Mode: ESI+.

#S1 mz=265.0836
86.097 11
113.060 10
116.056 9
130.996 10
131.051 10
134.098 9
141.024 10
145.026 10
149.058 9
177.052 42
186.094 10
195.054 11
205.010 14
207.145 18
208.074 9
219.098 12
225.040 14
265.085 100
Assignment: Not annotated. Retention time: 186 s.

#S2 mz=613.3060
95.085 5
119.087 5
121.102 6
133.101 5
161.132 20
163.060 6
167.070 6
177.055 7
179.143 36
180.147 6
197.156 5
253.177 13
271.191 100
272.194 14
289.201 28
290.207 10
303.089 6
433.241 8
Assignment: Ion C27H49O15+, likely [M+H]+ of C27H48O15; structure open. Estimated probability 0.90. Retention time: 187 s.
Peaks: 95.085 = C7H11+; 121.102 = C9H13+; 133.101 = C10H13+; 161.132 = C12H17+; 163.060 = C6H11O5+; 167.070 = C9H11O3+; 177.055 = C10H9O3+; 179.143 = C12H19O+; 271.191 = C15H27O4+; 289.201 = C15H29O5+; 433.241 = C21H37O9+ loss of C6H12O6

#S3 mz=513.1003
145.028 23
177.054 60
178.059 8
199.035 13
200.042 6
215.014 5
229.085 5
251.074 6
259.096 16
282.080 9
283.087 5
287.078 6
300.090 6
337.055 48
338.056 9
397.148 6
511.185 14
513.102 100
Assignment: Ion C23H22NaO12+, likely [M+Na]+ of C23H22O12; structure open. Estimated probability 0.93. Retention time: 193 s.
Peaks: 145.028 = C9H5O2+; 177.054 = C10H9O3+; 199.035 = C10H8NaO3+; 229.085 = C14H13O3+; 259.096 = C15H15O4+; 337.055 = C15H13O9+ loss of C8H9NaO3; 513.102 = precursor

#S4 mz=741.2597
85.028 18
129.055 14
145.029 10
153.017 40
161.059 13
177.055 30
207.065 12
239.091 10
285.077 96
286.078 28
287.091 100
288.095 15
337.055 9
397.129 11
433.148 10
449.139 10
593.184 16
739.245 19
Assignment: Ion C34H45O18+, likely [M+H]+ of C34H44O18; structure open. Estimated probability 0.98. Retention time: 196 s.
Peaks: 85.028 = C4H5O2+; 129.055 = C6H9O3+; 145.029 = C9H5O2+; 153.017 = C7H5O4+; 177.055 = C10H9O3+; 207.065 = C11H11O4+; 239.091 = C12H15O5+; 287.091 = C16H15O5+; 337.055 = C15H13O9+; 397.129 = C22H21O7+; 433.148 = C22H25O9+; 593.184 = C28H33O14+ loss of C6H12O4

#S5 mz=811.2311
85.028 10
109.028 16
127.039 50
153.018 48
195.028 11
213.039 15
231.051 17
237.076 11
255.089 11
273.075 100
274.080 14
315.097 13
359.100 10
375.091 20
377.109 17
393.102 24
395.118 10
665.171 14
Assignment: Ion C36H43O21+, likely [M+H]+ of C36H42O21; structure open. Estimated probability 0.81. Retention time: 201 s.
Peaks: 85.028 = C4H5O2+; 109.028 = C6H5O2+; 127.039 = C6H7O3+; 153.018 = C7H5O4+; 213.039 = C9H9O6+; 231.051 = C9H11O7+; 237.076 = C12H13O5+; 273.075 = C15H13O5+; 375.091 = C15H19O11+; 377.109 = C15H21O11+; 393.102 = C15H21O12+; 395.118 = C15H23O12+; 665.171 = C30H33O17+ loss of C6H10O4

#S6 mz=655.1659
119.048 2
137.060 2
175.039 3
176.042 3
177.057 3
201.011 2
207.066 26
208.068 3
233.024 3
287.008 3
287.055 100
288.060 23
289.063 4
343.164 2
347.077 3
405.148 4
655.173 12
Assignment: Ion C32H31O15+, likely [M+H]+ of C32H30O15; structure open. Likely class: Flavonoids. Estimated probability 0.92. Retention time: 202 s.
Peaks: 207.066 = C11H11O4+; 287.055 = C15H11O6+; 655.173 = precursor
Ranked candidates for C32H30O15 [M+H]+: COc1cc(C=CC(=O)OCC2OC(Oc3cc(O)c4c(=O)cc(-c5ccc(O)c(O)c5)oc4c3)C(O)C(O)C2O)cc(OC)c1O (in silico), p=0.14; COc1cc(C=CC(=O)OC2C(CO)OC(Oc3cc4c(O)cc(=O)cc-4oc3-c3ccc(O)c(O)c3)C(O)C2O)cc(OC)c1O, p=0.05; COc1cc(C=CC(=O)OCC2OC(Oc3cc4c(=O)cc(O)cc-4oc3-c3ccc(O)c(O)c3)C(O)C(O)C2O)cc(OC)c1O (in silico), p=0.05; COc1cc(C=CC(=O)OCC2OC(Oc3cc4oc(-c5ccc(O)cc5)cc(=O)c4c(O)c3O)C(O)C(O)C2O)cc(OC)c1O (in silico), p=0.03; other, p=0.73

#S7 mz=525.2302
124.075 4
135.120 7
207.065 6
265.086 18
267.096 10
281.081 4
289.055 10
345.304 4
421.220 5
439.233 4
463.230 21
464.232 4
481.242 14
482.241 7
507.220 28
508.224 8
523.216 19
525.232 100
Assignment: Ion formula C24H38NaO11+; adduct and structure open. Estimated probability 0.93. Retention time: 210 s.
Peaks: 207.065 = C11H11O4+; 265.086 = C17H13O3+; 281.081 = C17H13O4+; 289.055 = C11H13O9+; 421.220 = C21H34NaO7+ loss of C3H4O4; 439.233 = C23H35O8+ loss of CH3NaO3; 463.230 = C23H36NaO8+ loss of CH2O3; 481.242 = C23H38NaO9+ loss of CO2; 507.220 = C24H36NaO10+ loss of H2O; 525.232 = precursor

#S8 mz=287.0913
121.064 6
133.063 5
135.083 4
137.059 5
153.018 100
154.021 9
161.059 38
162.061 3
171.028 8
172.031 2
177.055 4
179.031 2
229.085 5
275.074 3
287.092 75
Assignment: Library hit: isosakuranetin; C16H14O5; [M+H]+; COc1ccc(C2CC(=O)c3c(O)cc(O)cc3O2)cc1. Belongs to Flavonoids. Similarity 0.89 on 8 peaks. Retention time: 211 s.
Peaks: 121.064 = C8H9O+ loss of C8H6O4; 137.059 = C8H9O2+ loss of C8H6O3; 153.018 = C7H5O4+ loss of C9H10O; 161.059 = C10H9O2+ loss of C6H6O3; 171.028 = C7H7O5+ loss of C9H8; 287.092 = precursor

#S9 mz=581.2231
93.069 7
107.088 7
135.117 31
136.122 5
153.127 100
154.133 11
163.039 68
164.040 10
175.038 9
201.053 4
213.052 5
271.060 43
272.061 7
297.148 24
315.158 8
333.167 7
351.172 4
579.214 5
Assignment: Ion C28H37O13+, likely [M+H]+ of C28H36O13; structure open. Likely class: Fatty Acyls. Estimated probability 0.94. Retention time: 241 s.
Peaks: 93.069 = C7H9+; 135.117 = C10H15+; 153.127 = C10H17O+; 163.039 = C9H7O3+; 175.038 = C10H7O3+; 271.060 = C15H11O5+; 297.148 = C19H21O3+; 315.158 = C19H23O4+

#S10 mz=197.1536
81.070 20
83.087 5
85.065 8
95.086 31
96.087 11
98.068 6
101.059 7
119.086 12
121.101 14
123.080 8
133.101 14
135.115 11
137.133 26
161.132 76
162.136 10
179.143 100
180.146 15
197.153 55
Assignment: Ion formula C12H21O2+; adduct and structure open. Estimated probability 1.00. Retention time: 259 s.
Peaks: 81.070 = C6H9+ loss of C6H12O2; 85.065 = C5H9O+ loss of C7H12O; 95.086 = C7H11+ loss of C5H10O2; 101.059 = C5H9O2+ loss of C7H12; 119.086 = C9H11+ loss of C3H10O2; 121.101 = C9H13+ loss of C3H8O2; 123.080 = C8H11O+ loss of C4H10O; 133.101 = C10H13+ loss of C2H8O2; 137.133 = C10H17+ loss of C2H4O2; 161.132 = C12H17+ loss of 2 H2O; 179.143 = C12H19O+ loss of H2O; 197.153 = precursor

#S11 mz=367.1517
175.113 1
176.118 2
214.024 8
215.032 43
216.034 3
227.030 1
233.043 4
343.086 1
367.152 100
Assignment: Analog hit: 7-[(2E,5E)-7-hydroxy-3,7-dimethylocta-2,5-dienoxy]chromen-2-one | CC(=CCOc1ccc2ccc(=O)oc2c1)CC=CC(C)(C)O | [M+Na]+ | delta +30.0106 | +CH2O. So [M+Na]+ of C20H24O5. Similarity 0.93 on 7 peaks. Retention time: 337 s.
Peaks: 175.113 = C12H15O+ loss of C8H9NaO4; 214.024 = C10H7NaO4+•; 215.032 = C10H8NaO4+ loss of C10H16O; 233.043 = C12H9O5+ loss of C8H15Na; 367.152 = precursor

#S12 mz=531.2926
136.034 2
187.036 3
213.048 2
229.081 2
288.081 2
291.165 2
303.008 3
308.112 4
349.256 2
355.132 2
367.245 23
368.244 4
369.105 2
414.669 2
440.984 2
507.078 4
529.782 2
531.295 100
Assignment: No annotation. Retention time: 352 s.

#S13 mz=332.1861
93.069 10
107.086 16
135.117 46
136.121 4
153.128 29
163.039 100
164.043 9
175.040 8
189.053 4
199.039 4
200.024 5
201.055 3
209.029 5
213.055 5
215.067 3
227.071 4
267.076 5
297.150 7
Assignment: Ion C19H26NO4+, likely [M+NH4]+ of C19H22O4; structure open. Estimated probability 0.98. Retention time: 367 s.
Peaks: 93.069 = C7H9+; 107.086 = C8H11+; 135.117 = C10H15+ loss of C9H11NO4; 153.128 = C10H17O+ loss of C9H9NO3; 163.039 = C9H7O3+ loss of C10H19NO; 175.040 = C10H7O3+ loss of C9H19NO; 297.150 = C19H21O3+ loss of H2O + NH3
Ranked candidates for C19H22O4 [M+NH4]+: CC(=CCOc1ccc2ccc(=O)oc2c1)CCC1OC1(C)C, p=0.10; C=C(C)C(O)CCC(C)=CCOc1ccc2ccc(=O)oc2c1, p=0.03; other, p=0.87

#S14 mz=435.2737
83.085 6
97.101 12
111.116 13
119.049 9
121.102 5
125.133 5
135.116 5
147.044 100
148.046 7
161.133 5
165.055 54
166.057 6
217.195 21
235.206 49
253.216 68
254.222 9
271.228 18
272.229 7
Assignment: Ion C25H39O6+, likely [M+H]+ of C25H38O6; structure open. Estimated probability 0.96. Retention time: 381 s.
Peaks: 83.085 = C6H11+; 97.101 = C7H13+; 119.049 = C8H7O+; 121.102 = C9H13+; 125.133 = C9H17+; 135.116 = C10H15+; 147.044 = C9H7O2+; 165.055 = C9H9O3+; 217.195 = C16H25+; 235.206 = C16H27O+; 253.216 = C16H29O2+ loss of C9H10O4

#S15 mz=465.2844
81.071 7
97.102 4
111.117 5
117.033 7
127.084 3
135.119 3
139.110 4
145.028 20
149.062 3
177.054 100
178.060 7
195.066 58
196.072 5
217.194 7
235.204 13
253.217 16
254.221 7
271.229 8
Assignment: Ion C26H41O7+, likely [M+H]+ of C26H40O7; structure open. Estimated probability 0.92. Retention time: 388 s.
Peaks: 81.071 = C6H9+; 111.117 = C8H15+; 117.033 = C8H5O+; 145.028 = C9H5O2+; 177.054 = C10H9O3+; 195.066 = C10H11O4+; 253.217 = C16H29O2+
Ranked candidates for C26H40O7 [M+H]+: COc1cc(C=CC(=O)OC(CCCCCCO)CCCCCCCCC(=O)O)ccc1O (in silico), p=0.09; COc1cc(C=CC(=O)OCCCCCCC(O)CCCCCCCCC(=O)O)ccc1O (in silico), p=0.03; other, p=0.88

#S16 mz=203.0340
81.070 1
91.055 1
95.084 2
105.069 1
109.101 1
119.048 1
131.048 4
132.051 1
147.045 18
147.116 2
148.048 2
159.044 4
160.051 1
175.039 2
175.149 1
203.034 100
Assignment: Ion formula C11H7O4+; adduct and structure open. Estimated probability 1.00. Retention time: 397 s.
Peaks: 131.048 = C9H7O+ loss of C2O3; 147.045 = C9H7O2+ loss of C2O2; 159.044 = C10H7O2+ loss of CO2; 175.039 = C10H7O3+ loss of CO; 203.034 = precursor

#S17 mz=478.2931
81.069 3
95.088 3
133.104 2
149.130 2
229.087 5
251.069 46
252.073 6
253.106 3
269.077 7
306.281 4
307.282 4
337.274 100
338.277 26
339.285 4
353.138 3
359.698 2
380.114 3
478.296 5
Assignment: Fragments are those of a lysophosphatidylethanolamine. Mass fits LPE 18:2, C23H44NO7P, as [M+H]+. Retention time: 401 s.
Peaks: 251.069 = C9H16O6P+; 337.274 = C21H37O3+ loss of C2H8NO4P; 478.296 = precursor

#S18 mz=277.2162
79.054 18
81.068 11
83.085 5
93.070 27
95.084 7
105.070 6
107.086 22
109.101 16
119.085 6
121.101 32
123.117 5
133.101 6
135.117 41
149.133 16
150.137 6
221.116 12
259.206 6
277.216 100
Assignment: Ion formula C18H29O2+; adduct and structure open. Estimated probability 1.00. Retention time: 402 s.
Peaks: 79.054 = C6H7+ loss of C12H22O2; 83.085 = C6H11+ loss of C12H18O2; 93.070 = C7H9+ loss of C11H20O2; 105.070 = C8H9+ loss of C10H20O2; 107.086 = C8H11+ loss of C10H18O2; 109.101 = C8H13+ loss of C10H16O2; 119.085 = C9H11+ loss of C9H18O2; 121.101 = C9H13+ loss of C9H16O2; 123.117 = C9H15+ loss of C9H14O2; 133.101 = C10H13+ loss of C8H16O2; 135.117 = C10H15+ loss of C8H14O2; 149.133 = C11H17+ loss of C7H12O2; 259.206 = C18H27O+ loss of H2O; 277.216 = precursor

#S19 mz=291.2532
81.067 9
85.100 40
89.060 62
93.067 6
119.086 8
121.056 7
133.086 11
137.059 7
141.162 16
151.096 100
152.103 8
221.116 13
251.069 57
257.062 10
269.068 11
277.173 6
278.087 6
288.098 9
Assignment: Ion C16H35O4+, likely [M+H]+ of C16H34O4; structure open. Likely class: Organooxygen compounds. Estimated probability 0.92. Retention time: 403 s.
Peaks: 119.086 = C9H11+ loss of C7H24O4; 151.096 = C6H15O4+ loss of C10H20
Ranked candidates for C16H34O4 [M+H]+: 2-[2-(2-decoxyethoxy)ethoxy]ethanol, CCCCCCCCCCOCCOCCOCCO, p=0.15; other, p=0.85

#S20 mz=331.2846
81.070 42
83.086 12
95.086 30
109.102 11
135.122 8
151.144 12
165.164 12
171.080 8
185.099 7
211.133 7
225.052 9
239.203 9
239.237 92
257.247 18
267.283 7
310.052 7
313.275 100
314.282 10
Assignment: Level 3: C19H38O4 | [M+H]+ | MG 16:0 or isomer. Alternative with the same formula: Ceratodictyol. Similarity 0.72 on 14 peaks. Retention time: 420 s.
Peaks: 81.070 = C6H9+; 83.086 = C6H11+; 95.086 = C7H11+; 109.102 = C8H13+; 165.164 = C12H21+ loss of C7H18O4; 239.237 = C16H31O+ loss of C3H8O3; 257.247 = C16H33O2+ loss of C3H6O2; 313.275 = C19H37O3+ loss of H2O

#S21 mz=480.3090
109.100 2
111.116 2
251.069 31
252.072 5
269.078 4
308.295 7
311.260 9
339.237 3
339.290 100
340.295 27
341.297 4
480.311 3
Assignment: Level 3: LPE 18:1 | C23H46NO7P | [M+H]+. Retention time: 431 s.
Peaks: 251.069 = C9H16O6P+; 308.295 = C20H38NO+ loss of C3H9O6P; 339.290 = C21H39O3+ loss of C2H8NO4P; 480.311 = precursor

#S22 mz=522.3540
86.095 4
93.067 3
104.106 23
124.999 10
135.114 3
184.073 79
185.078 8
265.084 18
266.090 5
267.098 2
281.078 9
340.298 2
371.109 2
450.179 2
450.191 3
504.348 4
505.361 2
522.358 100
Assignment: [M+H]+ of LPC 18:1, C26H52NO7P (rule-based lipid annotation). Double-bond position and branching are not determined. Retention time: 448 s.
Peaks: 104.106 = C5H14NO+; 124.999 = C2H6O4P+; 184.073 = C5H15NO4P+; 265.084 = C10H18O6P+; 281.078 = C10H18O7P+; 522.358 = precursor

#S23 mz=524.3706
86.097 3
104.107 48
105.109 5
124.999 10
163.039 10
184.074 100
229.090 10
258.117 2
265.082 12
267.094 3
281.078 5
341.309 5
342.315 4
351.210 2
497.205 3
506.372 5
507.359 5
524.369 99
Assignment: Lipid: LPC 18:0 (C26H54NO7P, [M+H]+). Retention time: 491 s.
Peaks: 104.107 = C5H14NO+; 124.999 = C2H6O4P+; 163.039 = C9H7O3+; 184.074 = C5H15NO4P+; 281.078 = C10H18O7P+; 524.369 = precursor

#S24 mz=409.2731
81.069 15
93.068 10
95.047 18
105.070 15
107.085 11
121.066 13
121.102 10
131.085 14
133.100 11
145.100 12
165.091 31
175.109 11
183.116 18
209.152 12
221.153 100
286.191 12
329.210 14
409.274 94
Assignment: Ion formula C27H37O3+; adduct and structure open. Estimated probability 0.93. Retention time: 492 s.
Peaks: 81.069 = C6H9+; 105.070 = C8H9+; 107.085 = C8H11+; 121.066 = C8H9O+; 131.085 = C10H11+; 133.100 = C10H13+; 165.091 = C10H13O2+; 183.116 = C14H15+; 221.153 = C14H21O2+ loss of C13H16O; 329.210 = C21H29O3+ loss of C6H8; 409.274 = precursor

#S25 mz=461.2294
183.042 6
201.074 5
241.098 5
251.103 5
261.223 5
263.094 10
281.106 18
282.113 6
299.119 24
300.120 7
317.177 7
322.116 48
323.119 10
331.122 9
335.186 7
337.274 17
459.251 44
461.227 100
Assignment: No confident match or formula. Retention time: 500 s.

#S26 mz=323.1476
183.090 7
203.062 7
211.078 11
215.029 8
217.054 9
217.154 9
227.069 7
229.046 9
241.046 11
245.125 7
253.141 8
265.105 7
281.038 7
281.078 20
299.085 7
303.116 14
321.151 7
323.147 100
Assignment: Not annotated. Retention time: 537 s.

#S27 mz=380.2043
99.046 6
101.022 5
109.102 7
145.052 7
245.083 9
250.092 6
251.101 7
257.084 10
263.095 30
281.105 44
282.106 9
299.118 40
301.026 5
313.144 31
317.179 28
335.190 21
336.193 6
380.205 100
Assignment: No annotation. Retention time: 557 s.

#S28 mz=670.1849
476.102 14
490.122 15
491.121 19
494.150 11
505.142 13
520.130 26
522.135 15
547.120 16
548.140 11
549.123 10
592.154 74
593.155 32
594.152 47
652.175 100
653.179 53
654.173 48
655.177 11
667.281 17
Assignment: Level 4: C36H24FN7O6 | [M+H]+. Retention time: 562 s.
Peaks: 652.175 = C36H23FN7O5+ loss of H2O; 653.179 = C36H24FN7O5+•

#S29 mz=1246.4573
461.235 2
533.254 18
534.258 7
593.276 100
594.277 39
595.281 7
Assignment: Unassigned. Retention time: 601 s.

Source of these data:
Sample origin: Citrus sinensis
MS platform: maXis 4G
Preparation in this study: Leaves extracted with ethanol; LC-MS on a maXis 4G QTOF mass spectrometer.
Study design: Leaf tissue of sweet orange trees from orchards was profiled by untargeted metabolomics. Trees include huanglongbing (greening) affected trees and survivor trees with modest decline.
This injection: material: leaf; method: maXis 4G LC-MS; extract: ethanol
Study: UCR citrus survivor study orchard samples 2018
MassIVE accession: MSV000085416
